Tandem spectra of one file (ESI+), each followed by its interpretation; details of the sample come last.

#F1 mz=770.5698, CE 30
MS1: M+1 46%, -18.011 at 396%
m/z 57.070;36 "C4H9+", 67.054;18 "C5H7+", 71.085;26 "C5H11+", 81.070;29 "C6H9+", 83.085;11 "C6H11+", 85.101;18 "C6H13+", 93.070;23 "C7H9+", 95.085;36 "C7H11+", 107.085;17 "C8H11+", 109.101;20 "C8H13+", 121.101;17 "C9H13+", 184.073;29 "C5H15NO4P+", 341.304;100 "C21H41O3+", 629.547;68 "C41H73O4+ (C2H8NO4P lost)"
What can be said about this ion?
The ion is C43H81NO8P+. Likely class: Glycerophospholipids. Elutes at 20.8 min.

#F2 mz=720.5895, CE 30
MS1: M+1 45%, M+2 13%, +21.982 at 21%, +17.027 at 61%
m/z 86.096;6 "C5H12N+", 92.012;2, 125.000;2, 184.073;100 "C5H15NO4P+"
What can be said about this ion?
Level 3: PC O-32:0 | C40H82NO7P | [M+H]+. Elutes at 20.6 min.

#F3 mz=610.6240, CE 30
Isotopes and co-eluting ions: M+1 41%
m/z 74.096;100 "C4H12N+", 92.008;4, 254.248;4, 281.294;15 "C18H37N2+", 282.278;44 "C18H36NO+", 299.305;15 "C18H39N2O+", 537.533;10 "C34H69N2O2+ (C4H11N lost)"
Best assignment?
Formula C38H79N3O2 ([M+H]+), rings plus double bonds: 1. No structure assigned. Elutes at 20.6 min.

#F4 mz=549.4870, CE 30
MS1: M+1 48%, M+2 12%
m/z 57.070;52 "C4H9+", 67.054;29 "C5H7+", 69.070;36 "C5H9+", 71.085;35 "C5H11+", 81.070;62 "C6H9+", 83.085;42 "C6H11+", 85.101;27 "C6H13+", 92.007;45, 92.014;24, 95.085;58 "C7H11+", 97.101;23 "C7H13+", 109.100;42 "C8H13+", 121.101;23 "C9H13+", 549.486;100 "C35H65O4+ precursor"
Identity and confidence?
Ion C35H65O4+, likely [M+H-H2O]+ of C35H66O5; structure open. Likely class: Glycerolipids. Elutes at 20.8 min.

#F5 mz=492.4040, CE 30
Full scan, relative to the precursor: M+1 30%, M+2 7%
m/z 60.081;2, 85.101;7 "C6H13+", 92.011;2, 102.127;100
Which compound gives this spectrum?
Best ion formula, uncertain: C30H54NO4+. Elutes at 20.5 min.

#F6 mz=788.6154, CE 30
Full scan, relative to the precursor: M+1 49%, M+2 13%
m/z 86.096;7 "C5H12N+", 125.000;2, 184.073;100 "C5H15NO4P+"
Which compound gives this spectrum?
[M+H]+ of PC 36:1, C44H86NO8P. Elutes at 20.7 min.

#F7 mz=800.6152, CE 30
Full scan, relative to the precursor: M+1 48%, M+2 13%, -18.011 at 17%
m/z 86.096;6 "C5H12N+", 124.999;3, 184.073;100 "C5H15NO4P+"
What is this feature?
The ion is C45H87NO8P+. Likely class: Glycerophospholipids. Elutes at 20.7 min.

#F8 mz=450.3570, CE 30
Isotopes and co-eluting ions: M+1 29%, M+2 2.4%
m/z 60.081;100 "C3H10N+", 71.085;2, 92.009;3, 149.022;8 "C8H5O3+"
Which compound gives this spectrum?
The ion is C27H48NO4+. Elutes at 20.7 min.

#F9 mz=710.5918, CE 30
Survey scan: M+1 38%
m/z 67.054;68 "C5H7+", 69.070;15 "C5H9+", 81.070;17 "C6H9+", 83.086;27 "C6H11+", 92.008;38, 95.085;29 "C7H11+", 102.127;20, 109.101;100 "C8H13+", 173.117;19 "C9H17O3+", 237.220;21 "C16H29O+", 439.339;94 "C26H47O5+", 465.356;79 "C28H49O5+", 520.366;18, 521.455;55 "C33H61O4+ (C9H19NO3 lost)"
Annotation?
The ion is C42H80NO7+. Likely class: Glycerolipids. Elutes at 20.6 min.

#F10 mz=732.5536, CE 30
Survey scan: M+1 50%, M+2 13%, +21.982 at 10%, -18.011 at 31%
m/z 57.070;20 "C4H9+", 67.054;9 "C5H7+", 69.070;10 "C5H9+", 71.085;19 "C5H11+", 81.070;21 "C6H9+", 83.085;17 "C6H11+", 85.101;10 "C6H13+", 95.085;25 "C7H11+", 97.101;13 "C7H13+", 109.101;14 "C8H13+", 123.116;7 "C9H15+", 184.073;38 "C5H15NO4P+", 308.294;7 "C20H38NO+", 591.535;100 "C38H71O4+ (C2H8NO4P lost)"
Best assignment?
The ion is C40H79NO8P+. Likely class: Glycerophospholipids. Elutes at 20.6 min.

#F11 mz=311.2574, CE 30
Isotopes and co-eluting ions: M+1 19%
m/z 55.054;21 "C4H7+", 57.034;24 "C3H5O+", 57.070;17 "C4H9+", 67.054;22 "C5H7+", 69.070;51 "C5H9+", 81.070;47 "C6H9+", 83.085;45 "C6H11+", 93.069;16 "C7H9+", 95.085;44 "C7H11+", 97.101;34 "C7H13+", 109.101;16 "C8H13+", 121.101;29 "C9H13+ (C10H22O3 lost)", 135.116;23 "C10H15+ (C9H20O3 lost)", 311.258;100 "C19H35O3+ precursor"
What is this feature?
The ion is C19H35O3+. Likely class: Glycerolipids. Possibly formed in the source. Elutes at 20.8 min.

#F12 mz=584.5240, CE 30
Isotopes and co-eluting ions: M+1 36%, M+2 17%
m/z 57.070;38 "C4H9+", 69.070;25 "C5H9+", 71.085;35 "C5H11+", 81.070;37 "C6H9+", 83.085;27 "C6H11+", 85.101;33 "C6H13+", 95.085;42 "C7H11+", 97.101;23 "C7H13+", 285.242;52 "C17H33O3+", 311.257;61 "C19H35O3+", 313.273;60 "C19H37O3+", 325.272;27, 339.288;40 "C21H39O3+", 549.489;100
What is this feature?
Fragments are those of a diacylglycerol. Mass fits DG 32:1, C35H66O5, as [M+NH4]+. Elutes at 20.8 min.

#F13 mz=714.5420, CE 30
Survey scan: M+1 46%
m/z 67.054;16 "C5H7+", 69.070;20 "C5H9+", 81.069;31 "C6H9+", 83.085;15 "C6H11+", 92.011;17, 95.085;28 "C7H11+", 97.101;10 "C7H13+", 109.101;14 "C8H13+", 121.101;13 "C9H13+", 135.117;10 "C10H15+", 325.272;15, 337.272;100 "C21H37O3+", 351.289;29 "C22H39O3+", 378.275;19 "C19H41NO4P+"
Identity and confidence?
The ion is C40H77NO7P+. Likely class: Glycerophospholipids. Elutes at 20.5 min.

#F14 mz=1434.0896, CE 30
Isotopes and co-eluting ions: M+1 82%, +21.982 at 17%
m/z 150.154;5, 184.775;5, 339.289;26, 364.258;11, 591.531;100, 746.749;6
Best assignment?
Unassigned. Elutes at 20.7 min.

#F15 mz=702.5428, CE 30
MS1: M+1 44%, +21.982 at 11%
m/z 57.070;13 "C4H9+", 67.054;8 "C5H7+", 69.070;15 "C5H9+", 71.085;11 "C5H11+", 81.070;13 "C6H9+", 83.085;19 "C6H11+", 95.085;18 "C7H11+", 97.101;11 "C7H13+", 109.101;10 "C8H13+", 135.117;11 "C10H15+", 266.283;16 "C18H36N+", 313.272;28 "C19H37O3+", 339.289;100 "C21H39O3+", 364.261;18 "C18H39NO4P+"
Identity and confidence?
The ion is C39H77NO7P+. Likely class: Glycerophospholipids. Elutes at 20.6 min.

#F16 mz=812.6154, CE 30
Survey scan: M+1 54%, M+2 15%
m/z 86.096;7 "C5H12N+", 124.999;3, 184.073;100 "C5H15NO4P+"
Annotation?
[M+H]+ of PC 38:3, C46H86NO8P. Elutes at 20.6 min.

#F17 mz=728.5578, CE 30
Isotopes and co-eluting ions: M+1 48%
m/z 67.054;11 "C5H7+", 69.070;15 "C5H9+", 81.070;17 "C6H9+", 83.085;17 "C6H11+", 93.070;8 "C7H9+", 95.086;19 "C7H11+", 97.101;10 "C7H13+", 109.101;10 "C8H13+", 121.101;12 "C9H13+", 123.116;8 "C9H15+", 135.116;9 "C10H15+", 292.299;12 "C20H38N+", 339.289;100 "C21H39O3+", 390.275;23 "C20H41NO4P+"
Annotation?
The ion is C41H79NO7P+. Likely class: Glycerophospholipids. Elutes at 20.8 min.

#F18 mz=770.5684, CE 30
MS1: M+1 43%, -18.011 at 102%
m/z 57.070;15 "C4H9+", 67.054;10 "C5H7+", 71.085;15 "C5H11+", 81.070;13 "C6H9+", 83.085;7 "C6H11+", 85.101;8 "C6H13+", 86.096;8 "C5H12N+", 93.070;15 "C7H9+", 95.085;17 "C7H11+", 107.085;8 "C8H11+", 109.101;10 "C8H13+", 184.073;100 "C5H15NO4P+", 341.304;12 "C21H41O3+", 629.546;62
Which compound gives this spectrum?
The ion is C43H81NO8P+. Likely class: Glycerophospholipids. Elutes at 20.7 min.

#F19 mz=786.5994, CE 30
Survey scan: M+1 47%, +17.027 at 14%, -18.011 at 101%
m/z 86.096;7 "C5H12N+", 92.006;3, 92.012;4, 184.073;100 "C5H15NO4P+", 413.398;3, 526.051;2, 668.951;3
Best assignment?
PC 36:2, C44H84NO8P, [M+H]+; phosphatidylcholine by its class-specific fragments. Elutes at 20.6 min.

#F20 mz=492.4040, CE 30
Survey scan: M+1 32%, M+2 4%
m/z 60.081;2, 85.101;7 "C6H13+", 92.010;3, 102.127;100
What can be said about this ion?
Best ion formula, uncertain: C30H54NO4+. Elutes at 20.8 min.

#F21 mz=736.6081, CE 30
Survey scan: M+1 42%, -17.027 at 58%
m/z 67.054;41 "C5H7+", 69.070;19 "C5H9+", 74.096;25, 81.070;24 "C6H9+", 83.085;21 "C6H11+", 92.009;52, 95.086;27 "C7H11+", 109.101;53 "C8H13+", 121.101;17 "C9H13+", 135.116;13 "C10H15+", 173.117;16 "C9H17O3+", 465.356;100 "C28H49O5+", 547.469;49 "C35H63O4+ (C9H19NO3 lost)", 599.927;13
Annotation?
The ion is C44H82NO7+. Likely class: Glycerolipids. Elutes at 20.6 min.

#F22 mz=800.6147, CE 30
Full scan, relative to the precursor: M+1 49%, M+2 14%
m/z 86.096;7 "C5H12N+", 125.000;3, 184.073;100 "C5H15NO4P+"
Best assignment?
Ion C45H87NO8P+, likely [M+H]+ of C45H86NO8P; structure open. Likely class: Glycerophospholipids. Elutes at 20.5 min.

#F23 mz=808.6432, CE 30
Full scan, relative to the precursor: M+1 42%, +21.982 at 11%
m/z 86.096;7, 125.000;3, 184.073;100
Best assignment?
Not annotated. Elutes at 20.5 min.

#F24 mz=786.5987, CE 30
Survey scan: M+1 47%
m/z 86.096;6 "C5H12N+", 124.999;3, 184.073;100 "C5H15NO4P+"
What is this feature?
The ion is C44H85NO8P+. Likely class: Glycerophospholipids. Elutes at 20.5 min.

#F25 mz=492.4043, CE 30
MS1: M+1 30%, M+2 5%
m/z 60.081;2, 85.101;7 "C6H13+", 102.127;100
Which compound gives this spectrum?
Best ion formula, uncertain: C30H54NO4+. Elutes at 20.6 min.

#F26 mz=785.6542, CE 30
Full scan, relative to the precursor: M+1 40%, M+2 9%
m/z 86.096;8 "C5H12N+", 125.000;4, 146.982;2, 184.073;100 "C5H15NO4P+"
What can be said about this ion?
[M+H]+ of SM 40:2;O2, C45H89N2O6P. Elutes at 20.8 min.

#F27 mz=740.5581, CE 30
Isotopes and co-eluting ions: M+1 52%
m/z 67.054;48 "C5H7+", 69.070;34 "C5H9+", 79.054;33 "C6H7+", 81.070;56 "C6H9+", 92.007;58, 93.070;32 "C7H9+", 95.086;52 "C7H11+", 107.085;31 "C8H11+", 121.101;36 "C9H13+", 280.299;29 "C19H38N+", 363.289;100 "C23H39O3+", 377.303;49 "C24H41O3+", 378.275;42 "C19H41NO4P+", 391.319;29 "C25H43O3+"
Annotation?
The ion is C42H79NO7P+. Likely class: Glycerophospholipids. Elutes at 20.8 min.

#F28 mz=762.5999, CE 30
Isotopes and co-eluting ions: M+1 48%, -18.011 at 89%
m/z 86.096;5 "C5H12N+", 125.000;2, 184.073;100 "C5H15NO4P+"
Best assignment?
[M+H]+ of PC 34:0, C42H84NO8P (rule-based lipid annotation). Elutes at 20.6 min.

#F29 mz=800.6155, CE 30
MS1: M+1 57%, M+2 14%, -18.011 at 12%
m/z 86.096;6 "C5H12N+", 125.000;3, 184.073;100 "C5H15NO4P+"
Which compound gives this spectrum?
Ion C45H87NO8P+, likely [M+H]+ of C45H86NO8P; structure open. Likely class: Glycerophospholipids. Elutes at 20.6 min.

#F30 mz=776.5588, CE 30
m/z 67.054;2, 79.054;2, 81.070;2, 86.096;8 "C5H12N+", 91.054;3, 93.070;2, 95.085;2, 125.000;3, 184.073;100 "C5H15NO4P+", 185.076;27, 186.077;9, 294.315;3, 385.272;9, 392.290;4
Annotation?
The ion is C45H79NO7P+. Likely class: Glycerophospholipids. Elutes at 20.5 min.

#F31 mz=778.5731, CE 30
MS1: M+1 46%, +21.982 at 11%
m/z 57.033;47 "C3H5O+", 57.070;82 "C4H9+", 60.081;61 "C3H10N+", 67.054;42 "C5H7+", 71.085;100 "C5H11+", 81.070;53 "C6H9+", 85.101;53 "C6H13+", 92.009;38, 95.085;45 "C7H11+", 109.101;52 "C8H13+", 119.085;43 "C9H11+", 121.101;39 "C9H13+", 184.073;67 "C5H15NO4P+", 364.263;47 "C25H34NO+"
Identity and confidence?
Best ion formula, uncertain: C45H81NO7P+. Elutes at 20.7 min.

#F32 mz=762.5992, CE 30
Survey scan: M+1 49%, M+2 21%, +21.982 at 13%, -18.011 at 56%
m/z 86.096;7 "C5H12N+", 92.011;4, 124.999;3, 184.073;100 "C5H15NO4P+"
What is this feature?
Fragments are those of a phosphatidylcholine. Mass fits PC 34:0, C42H84NO8P, as [M+H]+. Only the total of carbons and double bonds is known. Elutes at 20.7 min.

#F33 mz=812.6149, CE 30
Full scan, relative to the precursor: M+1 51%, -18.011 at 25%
m/z 86.096;8 "C5H12N+", 124.999;3, 184.073;100 "C5H15NO4P+"
What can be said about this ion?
Fragments are those of a phosphatidylcholine. Mass fits PC 38:3, C46H86NO8P, as [M+H]+. Elutes at 20.5 min.

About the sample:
Source: Mus musculus
MS platform: Thermo Q Exactive Orbitrap
Treatment: odd-chain fatty acid mix (FA 15:0, FA 17:0)
Material: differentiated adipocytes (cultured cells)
Dose: 100 uM
Genotype: wild type
Strain: 3T3-L1
Time: 96 h
Study: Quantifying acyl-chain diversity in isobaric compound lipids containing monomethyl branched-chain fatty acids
